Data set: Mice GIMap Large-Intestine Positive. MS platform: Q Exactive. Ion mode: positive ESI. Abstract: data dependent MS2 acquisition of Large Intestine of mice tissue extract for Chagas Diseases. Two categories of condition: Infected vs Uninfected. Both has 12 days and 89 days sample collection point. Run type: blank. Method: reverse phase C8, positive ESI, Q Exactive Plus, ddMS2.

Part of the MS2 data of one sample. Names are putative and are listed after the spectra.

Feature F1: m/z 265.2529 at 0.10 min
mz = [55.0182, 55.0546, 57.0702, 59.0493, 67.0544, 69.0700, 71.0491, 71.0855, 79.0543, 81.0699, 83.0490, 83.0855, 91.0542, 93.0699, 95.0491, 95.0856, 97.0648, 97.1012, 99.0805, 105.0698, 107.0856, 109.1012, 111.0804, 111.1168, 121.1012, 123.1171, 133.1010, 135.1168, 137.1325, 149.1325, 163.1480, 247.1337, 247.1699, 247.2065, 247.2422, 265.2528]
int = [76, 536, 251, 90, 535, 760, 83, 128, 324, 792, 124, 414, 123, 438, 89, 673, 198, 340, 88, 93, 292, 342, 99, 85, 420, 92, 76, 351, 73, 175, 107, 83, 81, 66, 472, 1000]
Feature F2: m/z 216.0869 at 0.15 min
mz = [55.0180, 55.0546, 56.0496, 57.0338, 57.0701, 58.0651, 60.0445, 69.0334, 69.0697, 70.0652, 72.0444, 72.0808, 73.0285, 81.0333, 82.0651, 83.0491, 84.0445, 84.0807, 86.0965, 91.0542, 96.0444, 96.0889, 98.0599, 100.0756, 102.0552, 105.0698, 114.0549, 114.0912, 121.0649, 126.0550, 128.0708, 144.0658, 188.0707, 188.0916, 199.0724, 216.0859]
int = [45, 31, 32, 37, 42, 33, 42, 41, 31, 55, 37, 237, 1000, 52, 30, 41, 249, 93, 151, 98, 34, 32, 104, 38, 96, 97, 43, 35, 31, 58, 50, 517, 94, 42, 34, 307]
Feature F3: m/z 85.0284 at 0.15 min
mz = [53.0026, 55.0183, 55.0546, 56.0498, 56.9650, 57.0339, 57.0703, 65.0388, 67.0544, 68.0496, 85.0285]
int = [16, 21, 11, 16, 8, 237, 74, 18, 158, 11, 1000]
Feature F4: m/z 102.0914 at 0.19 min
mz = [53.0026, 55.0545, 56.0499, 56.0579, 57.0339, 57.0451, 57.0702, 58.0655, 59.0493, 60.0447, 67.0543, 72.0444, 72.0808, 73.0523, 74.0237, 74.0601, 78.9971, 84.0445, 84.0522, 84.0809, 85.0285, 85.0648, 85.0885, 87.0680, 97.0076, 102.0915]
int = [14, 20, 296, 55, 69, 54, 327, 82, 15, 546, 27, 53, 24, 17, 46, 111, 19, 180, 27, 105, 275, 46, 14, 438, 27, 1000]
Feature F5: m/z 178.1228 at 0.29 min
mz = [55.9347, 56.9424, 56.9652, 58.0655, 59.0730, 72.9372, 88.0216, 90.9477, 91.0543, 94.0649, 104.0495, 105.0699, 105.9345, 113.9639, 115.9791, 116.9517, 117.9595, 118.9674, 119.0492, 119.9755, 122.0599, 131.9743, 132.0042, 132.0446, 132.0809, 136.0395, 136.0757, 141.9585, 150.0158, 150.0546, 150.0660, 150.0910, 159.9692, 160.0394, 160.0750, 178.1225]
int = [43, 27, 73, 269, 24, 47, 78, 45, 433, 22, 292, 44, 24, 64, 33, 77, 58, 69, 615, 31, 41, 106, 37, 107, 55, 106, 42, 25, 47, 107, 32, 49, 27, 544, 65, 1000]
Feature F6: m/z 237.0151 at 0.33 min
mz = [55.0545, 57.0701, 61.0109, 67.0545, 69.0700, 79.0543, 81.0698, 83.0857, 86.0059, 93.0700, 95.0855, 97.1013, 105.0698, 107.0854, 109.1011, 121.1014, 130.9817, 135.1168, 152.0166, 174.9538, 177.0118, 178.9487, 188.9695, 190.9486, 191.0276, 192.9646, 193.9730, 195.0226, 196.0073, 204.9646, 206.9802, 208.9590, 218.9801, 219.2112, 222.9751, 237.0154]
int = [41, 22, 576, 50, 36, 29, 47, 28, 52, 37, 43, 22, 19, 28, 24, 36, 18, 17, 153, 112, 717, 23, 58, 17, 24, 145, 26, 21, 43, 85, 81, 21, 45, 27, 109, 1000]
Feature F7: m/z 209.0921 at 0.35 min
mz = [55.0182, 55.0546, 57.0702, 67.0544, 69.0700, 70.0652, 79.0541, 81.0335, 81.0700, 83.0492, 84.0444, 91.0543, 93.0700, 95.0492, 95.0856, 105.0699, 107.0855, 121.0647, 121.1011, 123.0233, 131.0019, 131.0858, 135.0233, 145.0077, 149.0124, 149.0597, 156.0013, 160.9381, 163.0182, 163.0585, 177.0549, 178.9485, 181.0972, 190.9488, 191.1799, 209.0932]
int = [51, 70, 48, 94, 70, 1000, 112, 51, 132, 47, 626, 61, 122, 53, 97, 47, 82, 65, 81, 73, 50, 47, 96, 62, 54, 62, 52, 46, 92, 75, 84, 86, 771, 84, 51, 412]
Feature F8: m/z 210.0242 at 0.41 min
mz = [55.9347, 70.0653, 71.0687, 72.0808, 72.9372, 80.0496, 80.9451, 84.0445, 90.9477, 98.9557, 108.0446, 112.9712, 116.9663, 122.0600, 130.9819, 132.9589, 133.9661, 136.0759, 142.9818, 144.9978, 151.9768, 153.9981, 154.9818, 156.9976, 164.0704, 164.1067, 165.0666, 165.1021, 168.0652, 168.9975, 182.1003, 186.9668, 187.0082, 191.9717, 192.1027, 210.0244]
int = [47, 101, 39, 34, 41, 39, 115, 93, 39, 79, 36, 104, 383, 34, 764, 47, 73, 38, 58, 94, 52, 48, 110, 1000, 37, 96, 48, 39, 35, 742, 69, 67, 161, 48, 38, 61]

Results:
F1 (265.2529): Ion formula C18H33O+; adduct and structure open. Likely class: Fatty Acyls.
Peak formulas, by exact mass: 265.2528: C18H33O+ (precursor); 247.2422: C18H31+; 163.1480: C12H19+; 149.1325: C11H17+; 137.1325: C10H17+; 135.1168: C10H15+; 133.1010: C10H13+; 123.1171: C9H15+; 121.1012: C9H13+; 111.1168: C8H15+; 111.0804: C7H11O+; 109.1012: C8H13+; 107.0856: C8H11+; 105.0698: C8H9+; 99.0805: C6H11O+; 97.1012: C7H13+; 97.0648: C6H9O+; 95.0856: C7H11+; 95.0491: C6H7O+; 93.0699: C7H9+; 91.0542: C7H7+; 83.0855: C6H11+; 83.0490: C5H7O+; 81.0699: C6H9+; 79.0543: C6H7+; 71.0855: C5H11+; 71.0491: C4H7O+; 69.0700: C5H9+; 67.0544: C5H7+; 59.0493: C3H7O+; 57.0702: C4H9+; 55.0546: C4H7+; 55.0182: C3H3O+
F2 (216.0869): Ion formula C9H14NO5+; adduct and structure open.
Peak formulas, by exact mass: 216.0859: C9H14NO5+ (precursor); 188.0916: C8H14NO4+; 144.0658: C6H10NO3+; 128.0708: C6H10NO2+; 126.0550: C6H8NO2+; 114.0549: C5H8NO2+; 105.0698: C8H9+; 102.0552: C4H8NO2+; 98.0599: C5H8NO+; 91.0542: C7H7+; 86.0965: C5H12N+; 84.0807: C5H10N+; 84.0445: C4H6NO+; 83.0491: C5H7O+; 81.0333: C5H5O+; 73.0285: C3H5O2+; 72.0808: C4H10N+; 70.0652: C4H8N+; 69.0334: C4H5O+; 60.0445: C2H6NO+; 57.0701: C4H9+; 55.0180: C3H3O+
F3 (85.0284): Likely formula C4H4O2 ([M+H]+, ion C4H5O2+).
Peak formulas, by exact mass: 85.0285: C4H5O2+ (precursor); 57.0339: C3H5O+; 55.0183: C3H3O+; 53.0026: C3HO+
Candidates for C4H4O2 [M+H]+, with the chance of each: 0.20 2(5H)-Furanone, O=C1C=CCO1; 0.04 2-methoxycycloprop-2-en-1-one, COc1cc1=O; 0.76 something else
F4 (102.0914): Ion formula C5H12NO+; adduct and structure open.
Peak formulas, by exact mass: 102.0915: C5H12NO+ (precursor); 85.0648: C5H9O+; 84.0809: C5H10N+; 74.0601: C3H8NO+; 72.0808: C4H10N+; 72.0444: C3H6NO+; 67.0543: C5H7+; 60.0447: C2H6NO+; 58.0655: C3H8N+; 57.0702: C4H9+; 57.0339: C3H5O+; 56.0499: C3H6N+
F5 (178.1228): Ion formula C11H16NO+; adduct and structure open.
Peak formulas, by exact mass: 178.1225: C11H16NO+ (precursor); 150.0910: C9H12NO+; 136.0757: C8H10NO+; 132.0809: C9H10N+; 122.0599: C7H8NO+; 119.0492: C8H7O+; 105.0699: C8H9+; 104.0495: C7H6N+; 91.0543: C7H7+; 58.0655: C3H8N+
Candidates for C11H16NO [M]+, with the chance of each: 0.32 trimethyl(phenacyl)azanium, C[N+](C)(C)CC(=O)c1ccccc1; 0.04 (4-formylphenyl)methyl-trimethylazanium, C[N+](C)(C)Cc1ccc(C=O)cc1; 0.04 (2-formylphenyl)methyl-trimethylazanium, C[N+](C)(C)Cc1ccccc1C=O; 0.60 something else
F6 (237.0151): Likely formula C10H8N2OS2 ([M+H]+, ion C10H9N2OS2+).
Peak formulas, by exact mass: 237.0154: C10H9N2OS2+ (precursor); 206.9802: C9H5NOS2+•; 177.0118: C8H5N2OS+; 152.0166: C7H6NOS+; 86.0059: C3H4NS+; 79.0543: C6H7+; 61.0109: C2H5S+
Candidates for C10H8N2OS2 [M+H]+, with the chance of each: 0.16 2-(4,5-dihydro-1,3-thiazol-2-yl)-1,3-benzothiazol-6-ol, Oc1ccc2nc(C3=NCCS3)sc2c1; 0.05 2-(4,5-dihydro-1,3-thiazol-2-yl)-1,3-benzothiazol-4-ol, Oc1cccc2sc(C3=NCCS3)nc12; 0.05 2-(4,5-dihydro-1,3-thiazol-2-yl)-1,2-benzothiazol-3-one, O=c1c2ccccc2sn1C1=NCCS1; 0.03 Oc1cccc2nc(C3=NCCS3)sc12 (in silico); 0.71 something else
F7 (209.0921): Ion formula C10H13N2O3+; adduct and structure open. Likely class: Carboxylic acids and derivatives.
Peak formulas, by exact mass: 209.0932: C10H13N2O3+ (precursor); 181.0972: C9H13N2O2+; 149.0597: C9H9O2+; 121.1011: C9H13+; 121.0647: C8H9O+; 107.0855: C8H11+; 105.0699: C8H9+; 95.0856: C7H11+; 95.0492: C6H7O+; 93.0700: C7H9+; 91.0543: C7H7+; 84.0444: C4H6NO+; 83.0492: C5H7O+; 81.0700: C6H9+; 81.0335: C5H5O+; 79.0541: C6H7+; 70.0652: C4H8N+; 69.0700: C5H9+; 67.0544: C5H7+; 57.0702: C4H9+; 55.0546: C4H7+; 55.0182: C3H3O+
Candidates, with the chance of each: 0.13 Cyclo(Pro-Glu), O=C(O)CCC1NC(=O)C2CCCN2C1=O as [M+H-H2O]+; 0.07 1,7-diazatricyclo[7.3.0.03,7]dodecane-2,6,8-trione, O=C1C2CCC(=O)N2C(=O)C2CCCN12 as [M+H]+; 0.06 PyroGlu-Pro, O=C1CCC(C(=O)N2CCCC2C(=O)O)N1 as [M+H-H2O]+; 0.74 something else
F8 (210.0242): Level 4: C6H7ClF2N3O+.
Peak formulas, by exact mass: 210.0244: C6H7ClF2N3O+ (precursor); 168.9975: C4H4ClF2N2O+; 156.9976: C3H4ClF2N2O+; 154.9818: C3H2ClF2N2O+; 153.9981: C3H3ClF2N3+; 144.9978: C2H4ClF2N2O+; 142.9818: C2H2ClF2N2O+; 84.0445: C4H6NO+
